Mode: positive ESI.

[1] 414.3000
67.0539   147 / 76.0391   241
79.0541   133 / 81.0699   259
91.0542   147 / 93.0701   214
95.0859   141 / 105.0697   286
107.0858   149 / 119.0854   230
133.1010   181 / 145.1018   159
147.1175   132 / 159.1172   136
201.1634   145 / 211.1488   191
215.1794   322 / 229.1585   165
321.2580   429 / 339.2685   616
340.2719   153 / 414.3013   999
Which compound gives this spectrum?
The ion is C26H40NO3+. Elutes at 805 s.
Peak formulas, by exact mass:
- 67.0539 C5H7+
- 76.0391 C2H6NO2+
- 79.0541 C6H7+
- 81.0699 C6H9+
- 91.0542 C7H7+
- 93.0701 C7H9+
- 95.0859 C7H11+
- 105.0697 C8H9+
- 107.0858 C8H11+
- 119.0854 C9H11+
- 133.1010 C10H13+
- 145.1018 C11H13+
- 147.1175 C11H15+
- 159.1172 C12H15+
- 201.1634 C15H21+
- 211.1488 C16H19+
- 215.1794 C16H23+
- 229.1585 C16H21O+
- 321.2580 C24H33+ (loss of C2H7NO3)
- 339.2685 C24H35O+ (loss of C2H5NO2)
- 414.3013 C26H40NO3+ (precursor)

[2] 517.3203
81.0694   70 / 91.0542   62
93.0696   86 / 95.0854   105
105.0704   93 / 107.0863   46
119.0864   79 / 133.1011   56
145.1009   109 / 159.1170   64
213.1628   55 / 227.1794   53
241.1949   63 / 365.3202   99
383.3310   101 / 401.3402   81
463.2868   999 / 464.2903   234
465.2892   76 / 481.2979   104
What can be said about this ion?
Likely formula C27H48O7S ([M+H]+, ion C27H49O7S+). Elutes at 826 s.
Structure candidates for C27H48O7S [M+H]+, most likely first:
- CC(CCCC(C)C1CCC2C3C(O)CC4CC(O)CCC4(C)C3CC(O)C12C)COS(=O)(=O)O (in silico) 0.13
- none of these 0.87
Peak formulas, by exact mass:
- 81.0694 C6H9+
- 91.0542 C7H7+
- 93.0696 C7H9+
- 95.0854 C7H11+
- 105.0704 C8H9+
- 107.0863 C8H11+
- 119.0864 C9H11+
- 133.1011 C10H13+
- 145.1009 C11H13+
- 159.1170 C12H15+
- 213.1628 C16H21+
- 227.1794 C17H23+
- 241.1949 C18H25+
- 463.2868 C27H43O4S+ (loss of 3 H2O)
- 481.2979 C27H45O5S+ (loss of 2 H2O)

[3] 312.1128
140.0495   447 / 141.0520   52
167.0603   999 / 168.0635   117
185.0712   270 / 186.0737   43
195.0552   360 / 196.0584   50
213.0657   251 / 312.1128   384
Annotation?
Likely formula C20H13N3O ([M+H]+, ion C20H14N3O+). Elutes at 836 s.
Structure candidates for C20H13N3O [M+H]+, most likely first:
- (1H-Indol-3-yl)(9H-pyrido[3,4-b]indol-1-yl)methanone, O=C(c1c[nH]c2ccccc12)c1nccc2c1[nH]c1ccccc12 0.50
- Marinoquinoline F, O=C(c1c[nH]c2ccccc12)c1nc2ccccc2c2cc[nH]c12 0.12
- none of these 0.38
Peak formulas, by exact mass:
- 140.0495 C10H6N+
- 167.0603 C11H7N2+
- 185.0712 C11H9N2O+
- 195.0552 C12H7N2O+
- 312.1128 C20H14N3O+ (precursor)

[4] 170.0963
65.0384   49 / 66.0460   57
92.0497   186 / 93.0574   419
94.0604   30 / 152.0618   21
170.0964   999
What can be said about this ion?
Diphenylamine, C12H11N, [M+H]+, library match (level 2). SMILES c1ccc(Nc2ccccc2)cc1 A positional isomer or stereoisomer could give the same spectrum. Elutes at 844 s.
Peak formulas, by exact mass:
- 65.0384 C5H5+
- 92.0497 C6H6N+ (piece *Nc1ccccc1)
- 93.0574 C6H7N+•
- 170.0964 C12H12N+ (precursor)

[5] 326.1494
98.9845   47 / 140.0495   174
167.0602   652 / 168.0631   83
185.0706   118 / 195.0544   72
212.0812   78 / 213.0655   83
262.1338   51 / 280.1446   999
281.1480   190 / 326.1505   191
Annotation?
Likely formula C18H19N3O3 ([M+H]+, ion C18H20N3O3+). Elutes at 847 s.
Structure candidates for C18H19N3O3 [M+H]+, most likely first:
- CCC(C)C(NC(=O)c1cc2c(cn1)[nH]c1ccccc12)C(=O)O 0.12
- CCC(C)C(NC(=O)c1nccc2c1[nH]c1ccccc12)C(=O)O (in silico) 0.09
- CC(C)CC(NC(=O)c1cc2c(cn1)[nH]c1ccccc12)C(=O)O 0.05
- none of these 0.74
Peak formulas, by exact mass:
- 140.0495 C10H6N+
- 167.0602 C11H7N2+
- 185.0706 C11H9N2O+
- 195.0544 C12H7N2O+
- 212.0812 C12H10N3O+
- 213.0655 C12H9N2O2+
- 262.1338 C17H16N3+ (loss of CH2O2 + H2O)
- 280.1446 C17H18N3O+ (loss of CH2O2)
- 326.1505 C18H20N3O3+ (precursor)

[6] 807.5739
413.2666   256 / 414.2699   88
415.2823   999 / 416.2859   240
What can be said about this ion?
The ion is C48H80NaO8+. Elutes at 880 s.

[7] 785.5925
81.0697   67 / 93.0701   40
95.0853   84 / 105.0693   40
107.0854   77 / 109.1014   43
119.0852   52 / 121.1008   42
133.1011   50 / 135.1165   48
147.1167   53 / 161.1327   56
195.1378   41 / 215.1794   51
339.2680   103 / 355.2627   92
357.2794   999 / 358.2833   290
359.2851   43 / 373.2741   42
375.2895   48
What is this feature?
The ion is C48H81O8+. Elutes at 881 s.
Structure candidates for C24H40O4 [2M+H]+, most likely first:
- Deoxycholic acid, CC(CCC(=O)O)C1CCC2C3CCC4CC(O)CCC4(C)C3CC(O)C12C 0.30
- ChenoDeoxyCholic acid, CC(CCC(=O)O)C1CCC2C3C(O)CC4CC(O)CCC4(C)C3CCC12C 0.13
- Hyodeoxycholic acid, CC(CCC(=O)O)C1CCC2C3CC(O)C4CC(O)CCC4(C)C3CCC12C 0.05
- CC(CCC(=O)O)C1CCC2C3CCC4CC(O)CCC4(C)C3C(O)CC12C 0.04
- 1beta,3alpha-Dihydroxy-5beta-cholan-24-oic Acid, CC(CCC(=O)O)C1CCC2C3CCC4CC(O)CC(O)C4(C)C3CCC12C 0.03
- none of these 0.45
Peak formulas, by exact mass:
- 81.0697 C6H9+
- 93.0701 C7H9+
- 95.0853 C7H11+
- 105.0693 C8H9+
- 107.0854 C8H11+
- 109.1014 C8H13+
- 119.0852 C9H11+
- 121.1008 C9H13+
- 133.1011 C10H13+
- 135.1165 C10H15+
- 147.1167 C11H15+
- 161.1327 C12H17+
- 195.1378 C12H19O2+
- 215.1794 C16H23+
- 339.2680 C24H35O+
- 355.2627 C24H35O2+
- 357.2794 C24H37O2+
- 373.2741 C24H37O3+
- 375.2895 C24H39O3+

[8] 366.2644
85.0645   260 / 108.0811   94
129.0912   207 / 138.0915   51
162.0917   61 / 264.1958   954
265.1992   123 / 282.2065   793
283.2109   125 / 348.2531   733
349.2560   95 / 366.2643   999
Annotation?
Likely formula C21H35NO4 ([M+H]+, ion C21H36NO4+). Elutes at 898 s.
Peak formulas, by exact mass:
- 85.0645 C5H9O+
- 108.0811 C7H10N+
- 129.0912 C7H13O2+
- 138.0915 C8H12NO+
- 162.0917 C10H12NO+
- 264.1958 C16H26NO2+
- 282.2065 C16H28NO3+ (loss of C5H8O)
- 348.2531 C21H34NO3+ (loss of H2O)
- 366.2643 C21H36NO4+ (precursor)

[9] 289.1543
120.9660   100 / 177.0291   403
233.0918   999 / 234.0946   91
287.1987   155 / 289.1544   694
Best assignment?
Likely formula C12H27O4P ([M+Na]+, ion C12H27NaO4P+). Likely class: Organic phosphoric acids and derivatives. Elutes at 907 s.
Structure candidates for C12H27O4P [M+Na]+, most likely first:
- Triisobutyl phosphate, CC(C)COP(=O)(OCC(C)C)OCC(C)C 0.27
- Tributyl phosphate, CCCCOP(=O)(OCCCC)OCCCC 0.06
- none of these 0.67
Peak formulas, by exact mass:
- 177.0291 C4H11NaO4P+
- 233.0918 C8H19NaO4P+ (loss of C4H8)
- 289.1544 C12H27NaO4P+ (precursor)

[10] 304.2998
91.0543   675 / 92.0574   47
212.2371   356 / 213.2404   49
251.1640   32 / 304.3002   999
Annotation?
Benzododecinium, CCCCCCCCCCCC[N+](C)(C)Cc1ccccc1 or a close isomer (C21H38N, [M]+). Elutes at 920 s.
Structure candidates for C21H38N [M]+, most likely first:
- Benzododecinium, CCCCCCCCCCCC[N+](C)(C)Cc1ccccc1 0.94
- none of these 0.06
Peak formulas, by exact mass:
- 91.0543 C7H7+
- 212.2371 C14H30N+ (loss of C7H8)
- 304.3002 C21H38N+ (precursor)

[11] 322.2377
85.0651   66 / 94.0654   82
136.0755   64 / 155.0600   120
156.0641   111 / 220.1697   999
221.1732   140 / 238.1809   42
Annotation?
The ion is C19H32NO3+. Elutes at 928 s.
Peak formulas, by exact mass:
- 85.0651 C5H9O+
- 94.0654 C6H8N+
- 136.0755 C8H10NO+
- 220.1697 C14H22NO+
- 238.1809 C14H24NO2+ (loss of C5H8O)

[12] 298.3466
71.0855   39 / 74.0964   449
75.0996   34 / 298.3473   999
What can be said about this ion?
The ion is C20H44N+. Likely class: Organonitrogen compounds. Elutes at 1006 s.
Peak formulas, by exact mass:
- 71.0855 C5H11+
- 74.0964 C4H12N+
- 298.3473 C20H44N+ (precursor)

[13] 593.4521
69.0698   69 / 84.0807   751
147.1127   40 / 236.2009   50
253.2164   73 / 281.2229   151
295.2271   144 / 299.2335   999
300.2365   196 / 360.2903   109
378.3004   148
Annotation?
Likely formula C34H60N2O6 ([M+H]+, ion C34H61N2O6+). Elutes at 1074 s.
Peak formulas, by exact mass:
- 69.0698 C5H9+
- 84.0807 C5H10N+
- 147.1127 C6H15N2O2+
- 236.2009 C15H26NO+
- 253.2164 C16H29O2+
- 281.2229 C16H29N2O2+
- 295.2271 C18H31O3+
- 299.2335 C16H31N2O3+
- 360.2903 C23H38NO2+
- 378.3004 C23H40NO3+

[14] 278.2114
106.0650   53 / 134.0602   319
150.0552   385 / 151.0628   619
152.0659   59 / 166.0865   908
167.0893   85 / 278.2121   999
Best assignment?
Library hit: 2-Ethylhexyl 4-(dimethylamino)benzoate; C17H27NO2; [M+H]+; CCCCC(CC)COC(=O)c1ccc(N(C)C)cc1. The spectrum does not separate it from Terbucarb (CNC(=O)Oc1c(C(C)(C)C)cc(C)cc1C(C)(C)C). Elutes at 1098 s.
Peak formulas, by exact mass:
- 106.0650 C7H8N+
- 134.0602 C8H8NO+
- 150.0552 C8H8NO2+
- 151.0628 C8H9NO2+•
- 166.0865 C9H12NO2+
- 278.2121 C17H28NO2+ (precursor)

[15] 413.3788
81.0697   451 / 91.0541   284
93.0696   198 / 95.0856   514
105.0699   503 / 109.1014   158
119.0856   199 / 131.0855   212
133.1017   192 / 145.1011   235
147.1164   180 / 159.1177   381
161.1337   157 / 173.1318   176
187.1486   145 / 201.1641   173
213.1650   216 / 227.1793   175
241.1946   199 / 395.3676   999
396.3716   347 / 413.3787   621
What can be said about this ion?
The ion is C29H49O+. Elutes at 1118 s.
Peak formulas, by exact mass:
- 81.0697 C6H9+
- 91.0541 C7H7+
- 93.0696 C7H9+
- 95.0856 C7H11+
- 105.0699 C8H9+
- 109.1014 C8H13+
- 119.0856 C9H11+
- 131.0855 C10H11+
- 133.1017 C10H13+
- 145.1011 C11H13+
- 147.1164 C11H15+
- 159.1177 C12H15+
- 173.1318 C13H17+
- 187.1486 C14H19+
- 201.1641 C15H21+
- 213.1650 C16H21+
- 227.1793 C17H23+
- 241.1946 C18H25+
- 395.3676 C29H47+ (loss of H2O)
- 413.3787 C29H49O+ (precursor)

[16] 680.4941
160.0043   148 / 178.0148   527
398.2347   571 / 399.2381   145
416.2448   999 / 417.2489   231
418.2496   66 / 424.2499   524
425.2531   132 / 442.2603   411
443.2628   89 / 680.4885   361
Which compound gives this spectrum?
No confident match or formula. Elutes at 1141 s.

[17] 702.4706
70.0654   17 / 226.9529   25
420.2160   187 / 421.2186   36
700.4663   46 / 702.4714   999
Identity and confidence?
No confident match or formula. Elutes at 1145 s.

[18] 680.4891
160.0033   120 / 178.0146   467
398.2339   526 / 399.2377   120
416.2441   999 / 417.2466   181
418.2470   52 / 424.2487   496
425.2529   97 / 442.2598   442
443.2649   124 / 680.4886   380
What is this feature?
Unknown. Elutes at 1145 s.

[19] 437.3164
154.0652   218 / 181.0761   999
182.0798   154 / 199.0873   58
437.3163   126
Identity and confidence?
Likely formula C28H40N2O2 ([M+H]+, ion C28H41N2O2+). Elutes at 1146 s.
Structure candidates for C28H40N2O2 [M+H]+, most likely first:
- CCCCCCCCCCCCCCCC(=O)OCc1nccc2c1[nH]c1ccccc12 (in silico) 0.19
- none of these 0.81
Peak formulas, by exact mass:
- 154.0652 C11H8N+
- 181.0761 C12H9N2+
- 199.0873 C12H11N2O+
- 437.3163 C28H41N2O2+ (precursor)

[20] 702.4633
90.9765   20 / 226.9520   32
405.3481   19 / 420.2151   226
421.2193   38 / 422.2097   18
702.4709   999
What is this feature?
Unassigned. Elutes at 1155 s.

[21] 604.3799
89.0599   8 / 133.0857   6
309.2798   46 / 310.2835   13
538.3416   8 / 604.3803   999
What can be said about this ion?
No confident match or formula. Elutes at 1206 s.

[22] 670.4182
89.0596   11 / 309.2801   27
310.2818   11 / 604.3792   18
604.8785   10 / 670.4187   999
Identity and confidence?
Unknown. Elutes at 1207 s.

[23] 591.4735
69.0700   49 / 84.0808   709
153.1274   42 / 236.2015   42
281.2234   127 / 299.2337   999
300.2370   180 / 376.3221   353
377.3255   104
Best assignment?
Ion formula probably C35H63N2O5+. Elutes at 1219 s.
Structure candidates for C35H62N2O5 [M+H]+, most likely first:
- CCC=CCC=CCC=CCCCCCCCC(=O)OC(CCCCC)CCCCCC(=O)NC(CCCN)C(=O)O 0.07
- CCCC=CC(CCCCCCC(=O)NC(CCCN)C(=O)O)OC(=O)CCCCCCCC=CCC=CCCCC 0.05
- CCC=CCC=CCC=CCCCCCCCCCC(=O)OC(CCC)CCCCCC(=O)NC(CCCN)C(=O)O 0.03
- CCC=CCC=CCC=CCCCCCC(=O)OC(CCCCCC)CCCCCCC(=O)NC(CCCN)C(=O)O 0.03
- none of these 0.82
Peak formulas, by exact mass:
- 69.0700 C5H9+
- 84.0808 C5H10N+
- 153.1274 C10H17O+
- 236.2015 C15H26NO+
- 281.2234 C16H29N2O2+
- 299.2337 C16H31N2O3+
- 376.3221 C24H42NO2+

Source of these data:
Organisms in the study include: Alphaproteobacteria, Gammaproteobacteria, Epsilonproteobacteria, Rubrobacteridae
Acquired on: maXis
Sample: material: bacterial cells; extract: acetone extract of biomass; method: C18 reversed phase, positive ESI, maXis QToF
Title: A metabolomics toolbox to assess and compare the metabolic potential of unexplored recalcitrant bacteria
Keywords: recalcitrant bacteria, marine bacteria, soil bacteria, novel bacteria species
MassIVE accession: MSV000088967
